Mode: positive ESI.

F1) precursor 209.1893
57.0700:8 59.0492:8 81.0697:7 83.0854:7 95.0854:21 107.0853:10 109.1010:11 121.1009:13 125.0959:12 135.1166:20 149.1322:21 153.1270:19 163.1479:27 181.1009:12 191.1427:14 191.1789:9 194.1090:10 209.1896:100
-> Composition C14H25O+; not identified further. Confidence 1.00. Retention time: 18.6 min.
Peaks: 57.0700: C4H9+; 59.0492: C3H7O+; 81.0697: C6H9+; 83.0854: C6H11+; 95.0854: C7H11+; 107.0853: C8H11+; 109.1010: C8H13+; 121.1009: C9H13+ (loss of C5H12O); 125.0959: C8H13O+ (loss of C6H12); 135.1166: C10H15+ (loss of C4H10O); 149.1322: C11H17+ (loss of C3H8O); 153.1270: C10H17O+ (loss of C4H8); 163.1479: C12H19+ (loss of C2H6O); 191.1789: C14H23+ (loss of H2O); 209.1896: C14H25O+ (precursor)

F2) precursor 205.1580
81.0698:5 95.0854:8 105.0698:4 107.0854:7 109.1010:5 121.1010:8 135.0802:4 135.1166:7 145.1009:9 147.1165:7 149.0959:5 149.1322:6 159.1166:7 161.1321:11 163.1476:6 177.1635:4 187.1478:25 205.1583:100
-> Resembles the [M+H]+ spectrum of b-Caryophyllene oxide (C=C1CCC2OC2(C)CCC2C1CC2(C)C, m/z 221.1900); the precursor differs by -CH4. (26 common, 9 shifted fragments) So [M+H]+ of C14H20O. The scaffold is a hypothesis. Retention time: 18.7 min.
Peaks: 81.0698: C6H9+; 95.0854: C7H11+; 105.0698: C8H9+; 107.0854: C8H11+ (loss of C6H10O); 109.1010: C8H13+ (loss of C6H8O); 121.1010: C9H13+ (loss of C5H8O); 135.0802: C9H11O+ (loss of C5H10); 135.1166: C10H15+ (loss of C4H6O); 145.1009: C11H13+ (loss of C3H8O); 147.1165: C11H15+ (loss of C3H6O); 149.0959: C10H13O+ (loss of C4H8); 149.1322: C11H17+ (loss of C3H4O); 159.1166: C12H15+ (loss of C2H6O); 161.1321: C12H17+ (loss of C2H4O); 163.1476: C12H19+ (loss of C2H2O); 177.1635: C13H21+ (loss of CO); 187.1478: C14H19+ (loss of H2O); 205.1583: C14H21O+ (precursor)

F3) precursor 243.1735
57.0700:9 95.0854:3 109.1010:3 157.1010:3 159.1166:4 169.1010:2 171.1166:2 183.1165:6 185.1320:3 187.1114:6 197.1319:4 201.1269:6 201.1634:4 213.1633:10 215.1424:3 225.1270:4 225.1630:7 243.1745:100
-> Composition C17H23O+; not identified further. Confidence 1.00. Retention time: 18.7 min.
Peaks: 57.0700: C4H9+; 95.0854: C7H11+; 109.1010: C8H13+; 157.1010: C12H13+ (loss of C5H10O); 159.1166: C12H15+ (loss of C5H8O); 169.1010: C13H13+ (loss of C4H10O); 171.1166: C13H15+ (loss of C4H8O); 183.1165: C14H15+ (loss of C3H8O); 185.1320: C14H17+ (loss of C3H6O); 187.1114: C13H15O+ (loss of C4H8); 197.1319: C15H17+ (loss of C2H6O); 201.1269: C14H17O+ (loss of C3H6); 201.1634: C15H21+ (loss of C2H2O); 213.1633: C16H21+ (loss of CH2O); 215.1424: C15H19O+ (loss of C2H4); 225.1630: C17H21+ (loss of H2O); 243.1745: C17H23O+ (precursor)

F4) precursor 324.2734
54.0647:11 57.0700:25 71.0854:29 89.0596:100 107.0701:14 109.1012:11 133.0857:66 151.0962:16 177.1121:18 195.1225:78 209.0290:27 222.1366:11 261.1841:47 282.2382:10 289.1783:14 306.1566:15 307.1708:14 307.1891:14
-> C16H38NO5+; most likely C16H34O5 as [M+NH4]+. No structure assigned. Confidence 0.97. Retention time: 18.8 min.
Peaks: 57.0700: C4H9+; 71.0854: C5H11+; 89.0596: C4H9O2+; 107.0701: C4H11O3+; 109.1012: C8H13+; 133.0857: C6H13O3+; 151.0962: C6H15O4+; 177.1121: C8H17O4+; 195.1225: C8H19O5+
Possible structures for C16H34O5 [M+NH4]+ (probability): 0.44 CCCCCCCCOCCOCCOCCOCCO; 0.04 2-[2-[2-(2-octan-3-yloxyethoxy)ethoxy]ethoxy]ethanol, CCCCCC(CC)OCCOCCOCCOCCO; 0.03 2-[2-[2-(2-octan-2-yloxyethoxy)ethoxy]ethoxy]ethanol, CCCCCCC(C)OCCOCCOCCOCCO; 0.49 not listed

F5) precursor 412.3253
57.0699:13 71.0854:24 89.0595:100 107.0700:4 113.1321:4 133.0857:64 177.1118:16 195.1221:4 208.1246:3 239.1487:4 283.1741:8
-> C20H46NO7+; most likely C20H42O7 as [M+NH4]+. No structure assigned. Class: Organooxygen compounds. Confidence 0.99. Retention time: 18.8 min.
Peaks: 57.0699: C4H9+; 71.0854: C5H11+; 89.0595: C4H9O2+; 133.0857: C6H13O3+; 177.1118: C8H17O4+; 239.1487: C10H23O6+; 283.1741: C12H27O7+
Possible structures for C20H42O7 [M+NH4]+ (probability): 0.47 CCCCCCCCOCCOCCOCCOCCOCCOCCO; 0.04 CCCCC(CC)COCCOCCOCCOCCOCCOCCO; 0.49 not listed

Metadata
Instrument: Q Exactive HF
Setting: river, Luxembourg monitoring
Extract: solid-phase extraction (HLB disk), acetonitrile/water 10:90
Method: LC-HRMS Q Exactive HF, positive mode
Material: river surface water
Study: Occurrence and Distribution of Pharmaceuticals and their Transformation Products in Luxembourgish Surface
